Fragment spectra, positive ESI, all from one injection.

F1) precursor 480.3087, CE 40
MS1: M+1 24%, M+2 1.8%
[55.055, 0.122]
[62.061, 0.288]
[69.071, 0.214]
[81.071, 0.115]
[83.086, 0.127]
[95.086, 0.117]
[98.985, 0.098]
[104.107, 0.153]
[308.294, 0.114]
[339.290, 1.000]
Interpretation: Fragments are those of a lysophosphatidylethanolamine. Mass fits LPE 18:1, C23H46NO7P, as [M+H]+. Eluted at 421 s.
Annotated peaks: 339.290 C21H39O3+ (C2H8NO4P lost); 98.985 H4O4P+; 95.086 C7H11+; 83.086 C6H11+; 81.071 C6H9+; 69.071 C5H9+; 62.061 C2H8NO+; 55.055 C4H7+

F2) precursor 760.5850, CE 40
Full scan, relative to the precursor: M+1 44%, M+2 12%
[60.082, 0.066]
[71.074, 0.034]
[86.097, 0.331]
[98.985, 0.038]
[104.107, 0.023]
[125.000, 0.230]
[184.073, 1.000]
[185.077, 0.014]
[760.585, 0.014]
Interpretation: Fragments are those of a phosphatidylcholine. Mass fits PC 34:1, C42H82NO8P, as [M+H]+. Sum composition; the individual chains are not resolved. Eluted at 422 s.
Annotated peaks: 760.585 C42H83NO8P+ precursor; 184.073 C5H15NO4P+; 125.000 C2H6O4P+; 86.097 C5H12N+; 60.082 C3H10N+

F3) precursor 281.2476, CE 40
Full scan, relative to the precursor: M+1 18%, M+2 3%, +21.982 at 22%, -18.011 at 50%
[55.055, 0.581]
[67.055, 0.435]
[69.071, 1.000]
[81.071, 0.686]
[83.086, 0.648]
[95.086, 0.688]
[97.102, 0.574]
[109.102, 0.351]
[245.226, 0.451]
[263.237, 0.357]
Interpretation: The ion is C18H33O2+. Estimated probability 1.00. Eluted at 423 s.
Annotated peaks: 263.237 C18H31O+ (H2O lost); 245.226 C18H29+ (2 H2O lost); 109.102 C8H13+ (C10H20O2 lost); 97.102 C7H13+ (C11H20O2 lost); 95.086 C7H11+ (C11H22O2 lost); 83.086 C6H11+ (C12H22O2 lost); 81.071 C6H9+; 69.071 C5H9+; 67.055 C5H7+; 55.055 C4H7+

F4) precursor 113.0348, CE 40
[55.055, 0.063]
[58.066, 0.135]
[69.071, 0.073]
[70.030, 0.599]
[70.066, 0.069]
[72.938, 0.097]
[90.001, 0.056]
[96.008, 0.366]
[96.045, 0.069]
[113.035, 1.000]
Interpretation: Ion C4H5N2O2+, likely [M+H]+ of C4H4N2O2; structure open. Estimated probability 0.99. Eluted at 423 s.
Chance of each structure for C4H4N2O2 [M+H]+: Uracil, O=c1cc[nH]c(=O)[nH]1 (34%); none of these (66%)
Annotated peaks: 113.035 C4H5N2O2+ precursor; 96.008 C4H2NO2+ (NH3 lost); 70.030 C3H4NO+ (HNCO lost)

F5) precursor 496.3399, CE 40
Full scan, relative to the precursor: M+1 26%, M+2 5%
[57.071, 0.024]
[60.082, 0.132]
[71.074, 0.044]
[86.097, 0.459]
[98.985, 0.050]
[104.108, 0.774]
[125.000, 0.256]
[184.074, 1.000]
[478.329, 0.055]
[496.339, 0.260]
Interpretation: Level 3: LPC 16:0 | C24H50NO7P | [M+H]+. The spectrum gives chain length, not branching or attachment site. Eluted at 423 s.
Annotated peaks: 496.339 C24H51NO7P+ precursor; 478.329 C24H49NO6P+ (H2O lost); 184.074 C5H15NO4P+; 125.000 C2H6O4P+; 104.108 C5H14NO+; 98.985 H4O4P+; 86.097 C5H12N+; 60.082 C3H10N+

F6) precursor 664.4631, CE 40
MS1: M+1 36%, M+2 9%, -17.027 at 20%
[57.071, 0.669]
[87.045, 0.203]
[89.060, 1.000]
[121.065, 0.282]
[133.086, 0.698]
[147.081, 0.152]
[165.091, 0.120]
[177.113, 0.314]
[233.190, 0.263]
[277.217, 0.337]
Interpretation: Level 3: related to the [M+NH4]+ ion of Nonoxynol-9, CCCCCCCCCc1ccc(OCCOCCOCCOCCOCCOCCOCCOCCOCCO)cc1, with +CH2O (+30.0106 Da). 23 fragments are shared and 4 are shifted. That gives C34H62O11 ([M+NH4]+). The formula is firmer than the structure. Eluted at 424 s.
Annotated peaks: 277.217 C18H29O2+; 177.113 C8H17O4+; 165.091 C10H13O2+; 147.081 C10H11O+; 133.086 C6H13O3+; 121.065 C8H9O+; 89.060 C4H9O2+; 87.045 C4H7O2+; 57.071 C4H9+

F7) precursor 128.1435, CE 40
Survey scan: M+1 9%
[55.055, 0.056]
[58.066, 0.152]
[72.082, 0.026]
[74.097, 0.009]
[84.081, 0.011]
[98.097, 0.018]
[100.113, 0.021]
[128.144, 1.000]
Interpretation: The ion is C8H18N+. Estimated probability 1.00. Eluted at 424 s.
Annotated peaks: 128.144 C8H18N+ precursor; 100.113 C6H14N+ (C2H4 lost); 98.097 C6H12N+ (C2H6 lost); 84.081 C5H10N+ (C3H8 lost); 74.097 C4H12N+ (C4H6 lost); 72.082 C4H10N+ (C4H8 lost); 58.066 C3H8N+ (C5H10 lost); 55.055 C4H7+ (C4H11N lost)

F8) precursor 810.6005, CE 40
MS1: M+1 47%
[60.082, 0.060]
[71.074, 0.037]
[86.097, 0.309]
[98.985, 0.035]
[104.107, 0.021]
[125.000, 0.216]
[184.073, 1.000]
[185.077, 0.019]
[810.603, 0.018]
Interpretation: Level 3: PC 38:4 | C46H84NO8P | [M+H]+. Sum composition; the individual chains are not resolved. Eluted at 425 s.
Annotated peaks: 810.603 C46H85NO8P+ precursor; 184.073 C5H15NO4P+; 125.000 C2H6O4P+; 86.097 C5H12N+; 60.082 C3H10N+

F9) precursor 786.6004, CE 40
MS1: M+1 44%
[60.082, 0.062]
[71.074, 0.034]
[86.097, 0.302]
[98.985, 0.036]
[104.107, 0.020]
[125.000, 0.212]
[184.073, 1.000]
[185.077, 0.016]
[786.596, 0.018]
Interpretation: Level 3: PC 36:2 | C44H84NO8P | [M+H]+. Sum composition; the individual chains are not resolved. Eluted at 425 s.
Annotated peaks: 786.596 C44H85NO8P+ precursor; 184.073 C5H15NO4P+; 125.000 C2H6O4P+; 86.097 C5H12N+; 60.082 C3H10N+

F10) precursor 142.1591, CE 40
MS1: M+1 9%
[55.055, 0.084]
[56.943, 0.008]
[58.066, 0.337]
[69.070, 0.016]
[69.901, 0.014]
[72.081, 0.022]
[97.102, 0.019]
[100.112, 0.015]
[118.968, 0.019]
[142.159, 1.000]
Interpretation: The ion is C9H20N+. Estimated probability 0.99. Eluted at 426 s.
Annotated peaks: 142.159 C9H20N+ precursor; 100.112 C6H14N+ (C3H6 lost); 97.102 C7H13+ (C2H7N lost); 72.081 C4H10N+ (C5H10 lost); 69.070 C5H9+ (C4H11N lost); 58.066 C3H8N+ (C6H12 lost); 55.055 C4H7+ (C5H13N lost)

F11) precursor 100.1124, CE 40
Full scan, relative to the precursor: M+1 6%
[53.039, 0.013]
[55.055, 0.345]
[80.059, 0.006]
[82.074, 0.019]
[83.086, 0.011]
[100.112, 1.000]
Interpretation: The ion is C6H14N+. Estimated probability 1.00. Eluted at 427 s.
Annotated peaks: 100.112 C6H14N+ precursor; 55.055 C4H7+ (C2H7N lost)

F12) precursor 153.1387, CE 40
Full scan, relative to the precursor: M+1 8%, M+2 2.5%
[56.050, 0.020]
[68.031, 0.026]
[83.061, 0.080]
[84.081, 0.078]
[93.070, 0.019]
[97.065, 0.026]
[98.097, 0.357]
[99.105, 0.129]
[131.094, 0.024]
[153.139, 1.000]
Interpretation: The ion is C9H17N2+. Estimated probability 0.94. Eluted at 427 s.
Annotated peaks: 153.139 C9H17N2+ precursor; 98.097 C6H12N+ (C3H5N lost); 93.070 C7H9+ (C2H8N2 lost); 84.081 C5H10N+ (C4H7N lost); 83.061 C4H7N2+ (C5H10 lost); 56.050 C3H6N+ (C6H11N lost)

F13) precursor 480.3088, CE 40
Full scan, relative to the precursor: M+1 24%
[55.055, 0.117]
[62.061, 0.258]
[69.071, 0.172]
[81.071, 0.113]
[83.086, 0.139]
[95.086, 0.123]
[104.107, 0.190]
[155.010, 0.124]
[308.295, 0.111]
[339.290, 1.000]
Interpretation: lysophosphatidylethanolamine; LPE 18:1; C23H46NO7P; [M+H]+. Eluted at 428 s.
Annotated peaks: 339.290 C21H39O3+ (C2H8NO4P lost); 155.010 C3H8O5P+; 95.086 C7H11+; 83.086 C6H11+; 81.071 C6H9+; 69.071 C5H9+; 62.061 C2H8NO+; 55.055 C4H7+

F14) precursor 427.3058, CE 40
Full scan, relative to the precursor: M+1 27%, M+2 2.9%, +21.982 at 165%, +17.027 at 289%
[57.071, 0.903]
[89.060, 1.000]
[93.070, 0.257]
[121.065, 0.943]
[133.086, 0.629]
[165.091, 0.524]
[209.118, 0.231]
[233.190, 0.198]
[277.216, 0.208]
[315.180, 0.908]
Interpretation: The ion is C24H43O6+. Estimated probability 0.99. Eluted at 429 s.
Annotated peaks: 315.180 C16H27O6+ (C8H16 lost); 277.216 C18H29O2+ (C6H14O4 lost); 233.190 C16H25O+ (C8H18O5 lost); 209.118 C12H17O3+; 165.091 C10H13O2+; 121.065 C8H9O+; 93.070 C7H9+; 57.071 C4H9+

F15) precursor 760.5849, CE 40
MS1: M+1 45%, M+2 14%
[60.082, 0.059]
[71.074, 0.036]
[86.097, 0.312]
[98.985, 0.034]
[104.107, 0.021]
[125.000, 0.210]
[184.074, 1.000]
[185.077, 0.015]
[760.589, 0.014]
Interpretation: [M+H]+ of PC 34:1, C42H82NO8P (rule-based lipid annotation). Only the total of carbons and double bonds is known. Eluted at 429 s.
Annotated peaks: 760.589 C42H83NO8P+ precursor; 184.074 C5H15NO4P+; 125.000 C2H6O4P+; 86.097 C5H12N+; 60.082 C3H10N+

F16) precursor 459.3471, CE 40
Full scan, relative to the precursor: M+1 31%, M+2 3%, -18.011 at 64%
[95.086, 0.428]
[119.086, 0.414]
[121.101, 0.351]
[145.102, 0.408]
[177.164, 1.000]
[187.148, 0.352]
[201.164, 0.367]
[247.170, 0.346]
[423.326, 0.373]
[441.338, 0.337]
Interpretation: Ion C29H47O4+, likely [M+H]+ of C29H46O4; structure open. Likely class: Prenol lipids. Estimated probability 0.94. Eluted at 429 s.
Annotated peaks: 441.338 C29H45O3+ (H2O lost); 423.326 C29H43O2+ (2 H2O lost); 247.170 C16H23O2+; 201.164 C15H21+; 187.148 C14H19+; 177.164 C13H21+; 145.102 C11H13+; 121.101 C9H13+; 119.086 C9H11+; 95.086 C7H11+

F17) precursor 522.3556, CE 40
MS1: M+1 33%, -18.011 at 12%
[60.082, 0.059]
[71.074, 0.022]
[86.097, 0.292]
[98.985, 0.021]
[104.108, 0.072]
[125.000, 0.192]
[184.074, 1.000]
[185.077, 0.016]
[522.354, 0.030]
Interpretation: Fragments are those of a lysophosphatidylcholine. Mass fits LPC 18:1, C26H52NO7P, as [M+H]+. Eluted at 430 s.
Annotated peaks: 522.354 C26H53NO7P+ precursor; 184.074 C5H15NO4P+; 125.000 C2H6O4P+; 104.108 C5H14NO+; 86.097 C5H12N+; 60.082 C3H10N+

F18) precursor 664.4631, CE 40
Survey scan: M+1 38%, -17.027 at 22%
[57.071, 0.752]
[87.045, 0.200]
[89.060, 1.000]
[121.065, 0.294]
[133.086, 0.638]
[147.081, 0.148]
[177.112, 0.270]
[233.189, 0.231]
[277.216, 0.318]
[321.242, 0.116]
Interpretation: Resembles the [M+NH4]+ spectrum of Nonoxynol-9 (CCCCCCCCCc1ccc(OCCOCCOCCOCCOCCOCCOCCOCCOCCO)cc1, m/z 634.4525); the precursor differs by +CH2O. (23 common, 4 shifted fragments) Likely C34H62O11, observed as [M+NH4]+. Treat the relationship as a lead only. Eluted at 431 s.
Annotated peaks: 321.242 C20H33O3+; 277.216 C18H29O2+; 177.112 C8H17O4+; 147.081 C10H11O+; 133.086 C6H13O3+; 121.065 C8H9O+; 89.060 C4H9O2+; 87.045 C4H7O2+; 57.071 C4H9+

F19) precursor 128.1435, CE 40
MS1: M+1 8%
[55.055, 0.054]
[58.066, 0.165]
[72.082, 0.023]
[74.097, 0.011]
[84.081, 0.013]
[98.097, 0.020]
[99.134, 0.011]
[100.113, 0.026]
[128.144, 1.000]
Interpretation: The ion is C8H18N+. Estimated probability 1.00. Eluted at 431 s.
Annotated peaks: 128.144 C8H18N+ precursor; 100.113 C6H14N+ (C2H4 lost); 98.097 C6H12N+ (C2H6 lost); 84.081 C5H10N+ (C3H8 lost); 74.097 C4H12N+ (C4H6 lost); 72.082 C4H10N+ (C4H8 lost); 58.066 C3H8N+ (C5H10 lost); 55.055 C4H7+ (C4H11N lost)

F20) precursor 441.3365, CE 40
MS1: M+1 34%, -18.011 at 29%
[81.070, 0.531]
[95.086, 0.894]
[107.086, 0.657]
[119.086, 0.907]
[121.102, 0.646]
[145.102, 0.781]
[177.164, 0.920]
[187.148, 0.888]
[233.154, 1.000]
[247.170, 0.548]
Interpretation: The ion is C29H45O3+. Likely class: Prenol lipids. Estimated probability 1.00. Eluted at 431 s.
Annotated peaks: 247.170 C16H23O2+ (C13H22O lost); 233.154 C15H21O2+; 187.148 C14H19+; 177.164 C13H21+; 145.102 C11H13+; 121.102 C9H13+; 119.086 C9H11+; 107.086 C8H11+; 95.086 C7H11+; 81.070 C6H9+

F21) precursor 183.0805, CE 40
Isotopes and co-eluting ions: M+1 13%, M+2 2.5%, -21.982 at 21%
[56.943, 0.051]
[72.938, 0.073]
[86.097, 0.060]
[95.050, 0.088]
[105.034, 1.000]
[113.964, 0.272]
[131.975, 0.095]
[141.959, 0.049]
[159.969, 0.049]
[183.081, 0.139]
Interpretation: Benzophenone, O=C(c1ccccc1)c1ccccc1; C13H10O, [M+H]+. No standard was run. Likely class: Benzene and substituted derivatives. Estimated probability 0.95. Eluted at 431 s.
Chance of each structure for C13H10O [M+H]+: Benzophenone, O=C(c1ccccc1)c1ccccc1 (95%); none of these (5%)
Annotated peaks: 183.081 C13H11O+ precursor; 105.034 C7H5O+ benzoyl; 95.050 C6H7O+ (C7H4 lost)

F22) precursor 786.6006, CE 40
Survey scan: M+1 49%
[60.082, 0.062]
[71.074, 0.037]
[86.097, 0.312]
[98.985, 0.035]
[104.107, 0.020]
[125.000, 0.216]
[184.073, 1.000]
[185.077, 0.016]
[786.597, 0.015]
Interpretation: [M+H]+ of PC 36:2, C44H84NO8P (rule-based lipid annotation). Eluted at 432 s.
Annotated peaks: 786.597 C44H85NO8P+ precursor; 184.073 C5H15NO4P+; 125.000 C2H6O4P+; 86.097 C5H12N+; 60.082 C3H10N+

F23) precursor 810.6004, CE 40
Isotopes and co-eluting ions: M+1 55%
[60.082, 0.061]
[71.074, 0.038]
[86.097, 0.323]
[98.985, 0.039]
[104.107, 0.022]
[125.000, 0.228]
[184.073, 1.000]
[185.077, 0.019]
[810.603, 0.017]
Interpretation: Fragments are those of a phosphatidylcholine. Mass fits PC 38:4, C46H84NO8P, as [M+H]+. Eluted at 432 s.
Annotated peaks: 810.603 C46H85NO8P+ precursor; 184.073 C5H15NO4P+; 125.000 C2H6O4P+; 86.097 C5H12N+; 60.082 C3H10N+

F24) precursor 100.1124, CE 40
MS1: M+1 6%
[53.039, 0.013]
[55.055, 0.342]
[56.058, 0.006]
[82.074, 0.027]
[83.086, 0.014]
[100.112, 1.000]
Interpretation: The ion is C6H14N+. Estimated probability 1.00. Eluted at 433 s.
Annotated peaks: 100.112 C6H14N+ precursor; 55.055 C4H7+ (C2H7N lost)

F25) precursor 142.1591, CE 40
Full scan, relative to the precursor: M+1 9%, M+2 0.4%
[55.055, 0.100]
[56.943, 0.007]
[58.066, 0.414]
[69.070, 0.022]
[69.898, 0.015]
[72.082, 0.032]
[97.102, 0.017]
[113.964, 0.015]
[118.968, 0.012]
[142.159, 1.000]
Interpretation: The ion is C9H20N+. Estimated probability 0.99. Eluted at 433 s.
Annotated peaks: 142.159 C9H20N+ precursor; 97.102 C7H13+ (C2H7N lost); 72.082 C4H10N+ (C5H10 lost); 69.070 C5H9+ (C4H11N lost); 58.066 C3H8N+ (C6H12 lost); 55.055 C4H7+ (C5H13N lost)

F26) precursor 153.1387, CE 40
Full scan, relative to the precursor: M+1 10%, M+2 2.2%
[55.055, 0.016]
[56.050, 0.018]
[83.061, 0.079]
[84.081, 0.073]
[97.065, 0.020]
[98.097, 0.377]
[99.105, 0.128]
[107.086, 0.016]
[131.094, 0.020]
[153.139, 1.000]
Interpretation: The ion is C9H17N2+. Estimated probability 0.99. Eluted at 434 s.
Annotated peaks: 153.139 C9H17N2+ precursor; 107.086 C8H11+ (CH6N2 lost); 98.097 C6H12N+ (C3H5N lost); 84.081 C5H10N+ (C4H7N lost); 83.061 C4H7N2+ (C5H10 lost); 56.050 C3H6N+ (C6H11N lost); 55.055 C4H7+ (C5H10N2 lost)

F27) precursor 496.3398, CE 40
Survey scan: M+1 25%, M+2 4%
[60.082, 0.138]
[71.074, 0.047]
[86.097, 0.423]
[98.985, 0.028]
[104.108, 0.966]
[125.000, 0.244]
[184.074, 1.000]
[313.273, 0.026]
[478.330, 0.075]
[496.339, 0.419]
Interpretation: Fragments are those of a lysophosphatidylcholine. Mass fits LPC 16:0, C24H50NO7P, as [M+H]+. Branching and the place of the chain on the backbone are not determined. Eluted at 436 s.
Annotated peaks: 496.339 C24H51NO7P+ precursor; 478.330 C24H49NO6P+ (H2O lost); 184.074 C5H15NO4P+; 125.000 C2H6O4P+; 104.108 C5H14NO+; 86.097 C5H12N+; 60.082 C3H10N+

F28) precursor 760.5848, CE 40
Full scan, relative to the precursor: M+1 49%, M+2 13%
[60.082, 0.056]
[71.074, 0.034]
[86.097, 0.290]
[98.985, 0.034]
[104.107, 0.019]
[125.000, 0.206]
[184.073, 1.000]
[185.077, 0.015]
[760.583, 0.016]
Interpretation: phosphatidylcholine; PC 34:1; C42H82NO8P; [M+H]+. Sum composition; the individual chains are not resolved. Eluted at 436 s.
Annotated peaks: 760.583 C42H83NO8P+ precursor; 184.073 C5H15NO4P+; 125.000 C2H6O4P+; 86.097 C5H12N+; 60.082 C3H10N+

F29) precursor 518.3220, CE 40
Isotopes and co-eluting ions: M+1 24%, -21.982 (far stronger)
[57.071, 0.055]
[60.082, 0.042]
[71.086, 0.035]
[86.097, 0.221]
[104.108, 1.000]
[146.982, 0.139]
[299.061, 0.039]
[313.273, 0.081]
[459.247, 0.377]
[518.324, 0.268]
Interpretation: [M+Na]+ of LPC 16:0, C24H50NO7P; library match, given at the level the spectrum supports. Eluted at 436 s.
Annotated peaks: 518.324 C24H50NNaO7P+ precursor; 146.982 C2H5NaO4P+; 104.108 C5H14NO+; 86.097 C5H12N+; 71.086 C5H11+; 60.082 C3H10N+; 57.071 C4H9+

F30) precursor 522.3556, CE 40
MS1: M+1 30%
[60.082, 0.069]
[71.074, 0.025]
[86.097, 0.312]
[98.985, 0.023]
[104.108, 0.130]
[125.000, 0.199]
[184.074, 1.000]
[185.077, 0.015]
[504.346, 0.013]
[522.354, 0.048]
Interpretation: Fragments are those of a lysophosphatidylcholine. Mass fits LPC 18:1, C26H52NO7P, as [M+H]+. Double-bond position and branching are not determined. Eluted at 437 s.
Annotated peaks: 522.354 C26H53NO7P+ precursor; 184.074 C5H15NO4P+; 125.000 C2H6O4P+; 104.108 C5H14NO+; 86.097 C5H12N+; 60.082 C3H10N+

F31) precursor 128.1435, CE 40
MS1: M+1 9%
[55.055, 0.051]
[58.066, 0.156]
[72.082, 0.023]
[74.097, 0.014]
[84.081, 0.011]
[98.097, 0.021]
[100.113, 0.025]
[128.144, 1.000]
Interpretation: The ion is C8H18N+. Estimated probability 1.00. Eluted at 437 s.
Annotated peaks: 128.144 C8H18N+ precursor; 100.113 C6H14N+ (C2H4 lost); 98.097 C6H12N+ (C2H6 lost); 84.081 C5H10N+ (C3H8 lost); 74.097 C4H12N+ (C4H6 lost); 72.082 C4H10N+ (C4H8 lost); 58.066 C3H8N+ (C5H10 lost); 55.055 C4H7+ (C4H11N lost)

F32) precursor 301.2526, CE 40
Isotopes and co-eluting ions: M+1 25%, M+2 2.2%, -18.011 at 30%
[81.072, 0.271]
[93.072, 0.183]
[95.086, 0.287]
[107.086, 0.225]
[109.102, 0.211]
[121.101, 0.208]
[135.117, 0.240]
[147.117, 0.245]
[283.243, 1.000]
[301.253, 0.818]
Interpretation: The ion is C21H33O+. Estimated probability 0.99. Eluted at 438 s.
Chance of each structure: 3alpha-hydroxy-5alpha-pregnan-20-one, CC(=O)C1CCC2C3CCC4CC(O)CCC4(C)C3CCC12C as [M+H-H2O]+ (16%); 5alpha-Pregn-2-en-20-one, CC(=O)C1CCC2C3CCC4CC=CCC4(C)C3CCC12C as [M+H]+ (4%); none of these (80%)
Annotated peaks: 301.253 C21H33O+ precursor; 283.243 C21H31+ (H2O lost); 147.117 C11H15+ (C10H18O lost); 135.117 C10H15+ (C11H18O lost); 121.101 C9H13+ (C12H20O lost); 109.102 C8H13+ (C13H20O lost); 107.086 C8H11+ (C13H22O lost); 95.086 C7H11+

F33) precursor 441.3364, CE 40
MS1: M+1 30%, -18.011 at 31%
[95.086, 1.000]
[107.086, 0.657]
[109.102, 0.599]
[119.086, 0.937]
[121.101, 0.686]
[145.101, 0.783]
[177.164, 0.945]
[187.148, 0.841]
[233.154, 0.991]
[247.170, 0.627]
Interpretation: The ion is C29H45O3+. Estimated probability 1.00. Eluted at 438 s.
Annotated peaks: 247.170 C16H23O2+ (C13H22O lost); 233.154 C15H21O2+; 187.148 C14H19+; 177.164 C13H21+; 145.101 C11H13+; 121.101 C9H13+; 119.086 C9H11+; 109.102 C8H13+; 107.086 C8H11+; 95.086 C7H11+

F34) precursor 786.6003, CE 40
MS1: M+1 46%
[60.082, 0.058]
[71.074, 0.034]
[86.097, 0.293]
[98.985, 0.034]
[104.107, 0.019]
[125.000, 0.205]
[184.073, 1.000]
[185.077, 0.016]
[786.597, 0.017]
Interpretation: PC 36:2, C44H84NO8P, [M+H]+; phosphatidylcholine by its class-specific fragments. Eluted at 439 s.
Annotated peaks: 786.597 C44H85NO8P+ precursor; 184.073 C5H15NO4P+; 125.000 C2H6O4P+; 86.097 C5H12N+; 60.082 C3H10N+

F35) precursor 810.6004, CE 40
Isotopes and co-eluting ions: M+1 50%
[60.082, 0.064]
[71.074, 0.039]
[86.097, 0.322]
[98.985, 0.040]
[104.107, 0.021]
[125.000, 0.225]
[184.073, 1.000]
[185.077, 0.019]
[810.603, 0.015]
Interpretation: [M+H]+ of PC 38:4, C46H84NO8P (rule-based lipid annotation). Sum composition; the individual chains are not resolved. Eluted at 439 s.
Annotated peaks: 810.603 C46H85NO8P+ precursor; 184.073 C5H15NO4P+; 125.000 C2H6O4P+; 98.985 H4O4P+; 86.097 C5H12N+; 60.082 C3H10N+

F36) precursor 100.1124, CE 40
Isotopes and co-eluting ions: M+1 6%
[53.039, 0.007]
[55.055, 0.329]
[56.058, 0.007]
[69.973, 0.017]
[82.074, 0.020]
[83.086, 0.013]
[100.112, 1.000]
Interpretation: The ion is C6H14N+. Estimated probability 1.00. Eluted at 440 s.
Annotated peaks: 100.112 C6H14N+ precursor; 83.086 C6H11+ (NH3 lost); 55.055 C4H7+ (C2H7N lost)

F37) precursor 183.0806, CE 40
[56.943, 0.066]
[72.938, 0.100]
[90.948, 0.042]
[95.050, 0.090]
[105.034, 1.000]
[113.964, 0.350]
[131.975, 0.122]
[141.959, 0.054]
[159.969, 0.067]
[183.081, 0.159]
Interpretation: Benzophenone, O=C(c1ccccc1)c1ccccc1; C13H10O, [M+H]+. No standard was run. Likely class: Benzene and substituted derivatives. Estimated probability 0.95. Eluted at 440 s.
Chance of each structure for C13H10O [M+H]+: Benzophenone, O=C(c1ccccc1)c1ccccc1 (95%); none of these (5%)
Annotated peaks: 183.081 C13H11O+ precursor; 105.034 C7H5O+ benzoyl; 95.050 C6H7O+ (C7H4 lost)

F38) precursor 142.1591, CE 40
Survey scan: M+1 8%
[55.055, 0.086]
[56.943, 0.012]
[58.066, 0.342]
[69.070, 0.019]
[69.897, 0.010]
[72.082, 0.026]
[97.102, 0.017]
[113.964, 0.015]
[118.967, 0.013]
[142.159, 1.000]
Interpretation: The ion is C9H20N+. Estimated probability 0.99. Eluted at 440 s.
Annotated peaks: 142.159 C9H20N+ precursor; 97.102 C7H13+ (C2H7N lost); 72.082 C4H10N+ (C5H10 lost); 69.070 C5H9+ (C4H11N lost); 58.066 C3H8N+ (C6H12 lost); 55.055 C4H7+ (C5H13N lost)

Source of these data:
Sample origin: Mus musculus
Instrument: ABI Sciex 5600 TripleTOF
Treatment: ovariectomy plus saline injection
Material: Feces
Run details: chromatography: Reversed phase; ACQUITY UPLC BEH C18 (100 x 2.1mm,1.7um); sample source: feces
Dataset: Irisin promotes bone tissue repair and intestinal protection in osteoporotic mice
